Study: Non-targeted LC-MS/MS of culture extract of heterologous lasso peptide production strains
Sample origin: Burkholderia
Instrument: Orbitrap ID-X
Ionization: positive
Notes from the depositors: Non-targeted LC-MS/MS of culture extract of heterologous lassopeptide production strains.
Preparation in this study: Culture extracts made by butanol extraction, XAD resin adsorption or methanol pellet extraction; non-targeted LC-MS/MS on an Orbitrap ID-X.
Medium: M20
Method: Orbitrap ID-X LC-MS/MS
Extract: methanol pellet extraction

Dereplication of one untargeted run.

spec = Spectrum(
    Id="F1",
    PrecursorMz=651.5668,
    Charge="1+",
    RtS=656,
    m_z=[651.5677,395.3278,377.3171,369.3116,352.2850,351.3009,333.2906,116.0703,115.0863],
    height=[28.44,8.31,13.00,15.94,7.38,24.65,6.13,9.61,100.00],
    annotation=["precursor","C23H43N2O3+","C23H41N2O2+","C21H41N2O3+","C21H38NO3+","C21H39N2O2+","C21H37N2O+","C5H10NO2+","C5H11N2O+"]
)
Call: Ion C39H75N2O5+, likely [M+H]+ of C39H74N2O5; structure open. Class: Carboxylic acids and derivatives.
Structure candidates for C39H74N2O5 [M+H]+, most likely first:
- CCCCCCCCC=CCCCCCCCC(=O)OC(CCCCCCCCCCCCC)CC(=O)NC(CCCN)C(=O)O (in silico) (0.09)
- CCCCCCCCC=CCCCCCCCC(=O)OC(CCCCCCCC)CCCCCCC(=O)NC(CCCN)C(=O)O (0.07)
- not listed (0.84)

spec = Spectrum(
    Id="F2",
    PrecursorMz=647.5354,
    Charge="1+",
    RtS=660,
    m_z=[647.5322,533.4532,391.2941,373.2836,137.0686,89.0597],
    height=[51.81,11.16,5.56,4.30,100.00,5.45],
    annotation=["precursor","C32H62NaO4+","C21H40N2NaO3+","C21H38N2NaO2+","C5H10N2NaO+",""]
)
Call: Ion C37H72N2NaO5+, likely [M+Na]+ of C37H72N2O5; structure open.
Structure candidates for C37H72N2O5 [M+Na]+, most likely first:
- Ornithine-containing lipid, CC(C)CCCCCCCCCCCC(=O)OC(CCCCCCCCCCCC(C)C)CC(=O)NC(CCCN)C(=O)O (0.30)
- NAOrn 15:0/17:0, CCCCCCCCCCCCCCC(=O)OC(CCCCCCCC)CCCCCCCC(=O)NC(CCCN)C(=O)O (0.04)
- not listed (0.66)

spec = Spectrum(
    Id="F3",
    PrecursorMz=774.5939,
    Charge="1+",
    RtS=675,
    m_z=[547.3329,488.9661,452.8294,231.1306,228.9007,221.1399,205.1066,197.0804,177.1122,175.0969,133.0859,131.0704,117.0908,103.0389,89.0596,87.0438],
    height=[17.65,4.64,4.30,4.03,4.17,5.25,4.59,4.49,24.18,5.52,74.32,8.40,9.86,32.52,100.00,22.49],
    annotation=["C24H51O13+","","","","","","C9H17O5+","C10H13O4+","C8H17O4+","C8H15O4+","C6H13O3+","C6H11O3+","C6H13O2+","C4H7O3+","C4H9O2+","C4H7O2+"]
)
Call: Ion C39H84NO13+, likely [M+NH4]+ of C39H80O13; structure open.
Structure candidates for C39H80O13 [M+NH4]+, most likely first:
- CCCCCCCCCCCCCCCOCCOCCOCCOCCOCCOCCOCCOCCOCCOCCOCCOCCO (0.49)
- not listed (0.51)

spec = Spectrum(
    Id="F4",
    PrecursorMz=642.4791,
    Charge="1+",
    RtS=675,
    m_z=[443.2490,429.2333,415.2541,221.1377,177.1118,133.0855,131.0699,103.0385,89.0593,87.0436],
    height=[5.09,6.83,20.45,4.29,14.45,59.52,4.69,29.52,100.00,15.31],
    annotation=["C19H39O11+","C18H37O11+","C18H39O10+","C10H21O5+","C8H17O4+","C6H13O3+","C6H11O3+","C4H7O3+","C4H9O2+","C4H7O2+"]
)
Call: Ion C32H68NO11+, likely [M+NH4]+ of C32H64O11; structure open.
Structure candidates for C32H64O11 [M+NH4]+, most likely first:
- CCCCCCCCCCCCCCOC(=O)COCCOCCOCCOCCOCCOCCOCCOCCO (in silico) (0.10)
- CCCCCCCCCCOCCOCCOCCOCCOCCOCCOCCOCCOCC(=O)OC(C)(C)C (0.04)
- not listed (0.86)

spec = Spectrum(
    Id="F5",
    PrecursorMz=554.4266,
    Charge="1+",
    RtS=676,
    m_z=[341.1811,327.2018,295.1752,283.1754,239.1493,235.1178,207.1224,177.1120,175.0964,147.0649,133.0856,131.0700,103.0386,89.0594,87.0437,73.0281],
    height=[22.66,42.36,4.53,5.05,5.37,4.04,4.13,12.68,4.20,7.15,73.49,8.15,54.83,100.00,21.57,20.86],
    annotation=["C14H29O9+","C14H31O8+","C13H27O7+","C12H27O7+","C10H23O6+","C10H19O6+","C9H19O5+","C8H17O4+","C8H15O4+","C6H11O4+","C6H13O3+","C6H11O3+","C4H7O3+","C4H9O2+","C4H7O2+","C3H5O2+"]
)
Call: Ion C28H60NO9+, likely [M+NH4]+ of C28H56O9; structure open. Class: Carboxylic acids and derivatives.

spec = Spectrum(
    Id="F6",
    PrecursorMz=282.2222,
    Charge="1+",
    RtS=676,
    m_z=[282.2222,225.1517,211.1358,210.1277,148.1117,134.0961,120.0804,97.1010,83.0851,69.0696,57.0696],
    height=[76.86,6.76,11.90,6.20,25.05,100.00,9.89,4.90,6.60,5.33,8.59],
    annotation=["precursor","","C15H17N+•","C15H16N+ (loss of C5H12)","C10H14N+","C9H12N+","C8H10N+","C7H13+","C6H11+","C5H9+","C4H9+"]
)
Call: Ion C20H28N+, likely [M+H]+ of C20H27N; structure open.
Structure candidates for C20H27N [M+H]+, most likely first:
- N-phenyl-4-(2,4,4-trimethylpentan-2-yl)aniline, CC(C)(C)CC(C)(C)c1ccc(Nc2ccccc2)cc1 (0.10)
- DBDPA, CC(C)(C)c1ccc(Nc2ccc(C(C)(C)C)cc2)cc1 (0.10)
- not listed (0.80)

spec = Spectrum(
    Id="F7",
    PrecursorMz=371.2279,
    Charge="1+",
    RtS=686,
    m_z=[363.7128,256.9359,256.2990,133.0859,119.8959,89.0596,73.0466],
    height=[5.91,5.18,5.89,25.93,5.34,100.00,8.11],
    annotation=["","","","C6H13O3+","","C4H9O2+",""]
)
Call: Ion formula C16H35O9+; adduct and structure open. May be an in-source fragment.

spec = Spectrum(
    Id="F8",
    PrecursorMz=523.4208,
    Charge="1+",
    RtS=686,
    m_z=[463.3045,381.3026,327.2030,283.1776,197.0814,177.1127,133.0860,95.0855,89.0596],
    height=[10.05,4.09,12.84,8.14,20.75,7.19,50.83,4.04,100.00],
    annotation=["","","","","C10H13O4+","","","C7H11+",""]
)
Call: Ion C28H59O8+, likely [M+H]+ of C28H58O8; structure open.
Structure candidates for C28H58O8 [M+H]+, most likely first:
- CCCCCCCCCCCCCCOCCOCCOCCOCCOCCOCCOCCO (0.40)
- CCCCCCCCCCCCC(C)OCCOCCOCCOCCOCCOCCOCCO (in silico) (0.04)
- not listed (0.56)
